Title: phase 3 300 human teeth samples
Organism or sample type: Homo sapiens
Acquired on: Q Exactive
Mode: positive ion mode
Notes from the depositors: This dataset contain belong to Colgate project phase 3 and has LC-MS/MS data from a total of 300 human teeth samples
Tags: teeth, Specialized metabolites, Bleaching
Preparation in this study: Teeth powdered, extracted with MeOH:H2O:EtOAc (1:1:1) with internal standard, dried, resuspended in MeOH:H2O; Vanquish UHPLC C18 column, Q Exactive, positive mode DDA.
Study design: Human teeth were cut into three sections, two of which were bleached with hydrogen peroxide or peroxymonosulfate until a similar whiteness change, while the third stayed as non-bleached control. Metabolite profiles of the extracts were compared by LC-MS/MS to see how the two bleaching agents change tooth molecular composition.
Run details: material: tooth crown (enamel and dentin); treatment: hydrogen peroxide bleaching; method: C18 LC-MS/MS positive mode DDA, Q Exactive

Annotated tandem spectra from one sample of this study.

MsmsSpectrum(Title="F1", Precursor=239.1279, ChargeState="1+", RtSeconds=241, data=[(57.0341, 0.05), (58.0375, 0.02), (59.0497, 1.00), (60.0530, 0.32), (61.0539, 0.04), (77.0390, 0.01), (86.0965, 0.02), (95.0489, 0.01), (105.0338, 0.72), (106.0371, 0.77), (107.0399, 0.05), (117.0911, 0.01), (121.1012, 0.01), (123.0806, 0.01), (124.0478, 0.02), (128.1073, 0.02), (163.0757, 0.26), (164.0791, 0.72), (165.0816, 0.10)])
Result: Ion C13H19O4+, likely [M+H]+ of C13H18O4; structure open. Likely class: Benzene and substituted derivatives. (p = 0.95).
Assigned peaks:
163.0757 C10H11O2+ (loss of C3H8O2)
105.0338 C7H5O+
59.0497 C3H7O+
57.0341 C3H5O+

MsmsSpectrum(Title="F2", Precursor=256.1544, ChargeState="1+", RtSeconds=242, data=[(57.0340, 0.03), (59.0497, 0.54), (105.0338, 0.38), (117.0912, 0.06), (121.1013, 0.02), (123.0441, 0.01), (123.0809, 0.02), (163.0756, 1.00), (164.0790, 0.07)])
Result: The ion is C13H22NO4+. Likely class: Benzene and substituted derivatives. (p = 1.00).
Assigned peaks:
163.0756 C10H11O2+ (loss of C3H11NO2)
117.0912 C6H13O2+
105.0338 C7H5O+
59.0497 C3H7O+

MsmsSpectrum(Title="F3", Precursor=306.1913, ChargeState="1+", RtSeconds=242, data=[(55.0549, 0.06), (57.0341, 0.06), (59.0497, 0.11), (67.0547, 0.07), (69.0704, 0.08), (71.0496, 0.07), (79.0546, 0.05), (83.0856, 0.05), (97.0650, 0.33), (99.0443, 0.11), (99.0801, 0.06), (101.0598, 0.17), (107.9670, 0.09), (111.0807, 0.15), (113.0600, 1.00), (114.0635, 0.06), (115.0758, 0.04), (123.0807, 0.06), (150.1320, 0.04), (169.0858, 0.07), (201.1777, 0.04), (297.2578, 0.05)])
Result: Ion C14H28NO6+, likely [M+NH4]+ of C14H24O6; structure open. (p = 0.95).
Assigned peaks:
123.0807 C8H11O+
115.0758 C6H11O2+
113.0600 C6H9O2+
111.0807 C7H11O+
101.0598 C5H9O2+
99.0801 C6H11O+
99.0443 C5H7O2+
97.0650 C6H9O+
83.0856 C6H11+
79.0546 C6H7+
71.0496 C4H7O+
69.0704 C5H9+
67.0547 C5H7+
59.0497 C3H7O+
57.0341 C3H5O+
55.0549 C4H7+

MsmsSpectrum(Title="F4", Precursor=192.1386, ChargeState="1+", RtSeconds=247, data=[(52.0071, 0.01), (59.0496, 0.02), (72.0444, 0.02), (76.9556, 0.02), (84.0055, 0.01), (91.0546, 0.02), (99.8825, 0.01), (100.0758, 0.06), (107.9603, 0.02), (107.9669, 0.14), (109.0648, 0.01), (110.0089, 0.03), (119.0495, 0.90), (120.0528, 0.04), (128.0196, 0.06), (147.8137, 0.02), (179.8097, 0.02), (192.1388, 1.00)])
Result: The ion is C12H18NO+. Likely class: Benzene and substituted derivatives. (p = 1.00).
Assigned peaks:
192.1388 C12H18NO+ precursor
119.0495 C8H7O+ (loss of C4H11N)
100.0758 C5H10NO+ (loss of C7H8)

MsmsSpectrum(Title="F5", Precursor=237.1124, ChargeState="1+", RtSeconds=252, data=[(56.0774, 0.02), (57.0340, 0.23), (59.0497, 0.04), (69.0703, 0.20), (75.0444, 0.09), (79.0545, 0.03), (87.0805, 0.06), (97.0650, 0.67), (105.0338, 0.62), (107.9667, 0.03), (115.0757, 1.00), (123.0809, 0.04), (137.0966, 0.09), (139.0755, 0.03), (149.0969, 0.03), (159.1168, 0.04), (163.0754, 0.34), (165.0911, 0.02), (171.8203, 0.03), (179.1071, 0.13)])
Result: Ion C13H17O4+, likely [M+H]+ of C13H16O4; structure open. (p = 0.92).
Assigned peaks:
179.1071 C11H15O2+ (loss of C2H2O2)
163.0754 C10H11O2+ (loss of C3H6O2)
137.0966 C9H13O+
123.0809 C8H11O+
115.0757 C6H11O2+
105.0338 C7H5O+
97.0650 C6H9O+
87.0805 C5H11O+
75.0444 C3H7O2+
69.0703 C5H9+
57.0340 C3H5O+

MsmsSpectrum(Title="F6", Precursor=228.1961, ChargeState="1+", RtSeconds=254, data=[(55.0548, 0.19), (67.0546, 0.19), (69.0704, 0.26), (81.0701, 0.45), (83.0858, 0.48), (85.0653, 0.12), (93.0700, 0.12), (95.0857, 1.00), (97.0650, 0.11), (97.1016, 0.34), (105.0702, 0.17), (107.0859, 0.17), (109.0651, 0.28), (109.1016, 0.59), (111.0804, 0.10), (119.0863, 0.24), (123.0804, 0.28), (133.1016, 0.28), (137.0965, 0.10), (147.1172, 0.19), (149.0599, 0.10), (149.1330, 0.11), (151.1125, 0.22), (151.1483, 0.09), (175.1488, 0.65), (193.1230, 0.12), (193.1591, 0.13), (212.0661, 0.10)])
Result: The ion is C13H26NO2+. Likely class: Fatty Acyls. (p = 1.00).
Assigned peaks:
193.1591 C13H21O+ (loss of H2O + NH3)
175.1488 C13H19+ (loss of 2 H2O + NH3)
151.1483 C11H19+ (loss of C2H7NO2)
151.1125 C10H15O+ (loss of C3H11NO)
149.1330 C11H17+ (loss of C2H9NO2)
147.1172 C11H15+ (loss of C2H11NO2)
133.1016 C10H13+ (loss of C3H13NO2)
123.0804 C8H11O+
119.0863 C9H11+
111.0804 C7H11O+
109.1016 C8H13+
109.0651 C7H9O+
107.0859 C8H11+
105.0702 C8H9+
97.1016 C7H13+
97.0650 C6H9O+
95.0857 C7H11+
93.0700 C7H9+
85.0653 C5H9O+
83.0858 C6H11+
81.0701 C6H9+
69.0704 C5H9+
67.0546 C5H7+
55.0548 C4H7+

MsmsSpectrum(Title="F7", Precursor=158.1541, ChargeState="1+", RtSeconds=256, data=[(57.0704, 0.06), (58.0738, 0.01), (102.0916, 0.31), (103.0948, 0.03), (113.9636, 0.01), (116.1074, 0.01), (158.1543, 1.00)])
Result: Ion C9H20NO+, likely [M+H]+ of C9H19NO; structure open. (p = 0.98).
Assigned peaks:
158.1543 C9H20NO+ precursor
102.0916 C5H12NO+ (loss of C4H8)
57.0704 C4H9+

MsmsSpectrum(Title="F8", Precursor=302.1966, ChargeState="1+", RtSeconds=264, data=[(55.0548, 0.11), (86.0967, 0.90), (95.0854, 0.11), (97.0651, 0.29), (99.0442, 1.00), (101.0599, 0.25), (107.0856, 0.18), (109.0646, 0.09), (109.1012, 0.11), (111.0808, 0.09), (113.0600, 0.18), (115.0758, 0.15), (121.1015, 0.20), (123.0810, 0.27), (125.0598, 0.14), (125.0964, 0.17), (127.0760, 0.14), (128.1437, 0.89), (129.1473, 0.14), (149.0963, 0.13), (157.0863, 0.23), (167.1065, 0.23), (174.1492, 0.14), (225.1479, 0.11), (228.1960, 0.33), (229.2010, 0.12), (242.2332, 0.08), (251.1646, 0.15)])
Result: The ion is C15H28NO5+. (p = 0.99).
Assigned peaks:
228.1960 C13H26NO2+ (loss of C2H2O3)
174.1492 C9H20NO2+
167.1065 C10H15O2+
157.0863 C8H13O3+
149.0963 C10H13O+
127.0760 C7H11O2+
125.0964 C8H13O+
125.0598 C7H9O2+
123.0810 C8H11O+
121.1015 C9H13+
115.0758 C6H11O2+
113.0600 C6H9O2+
111.0808 C7H11O+
109.1012 C8H13+
109.0646 C7H9O+
107.0856 C8H11+
101.0599 C5H9O2+
99.0442 C5H7O2+
97.0651 C6H9O+
95.0854 C7H11+
55.0548 C4H7+
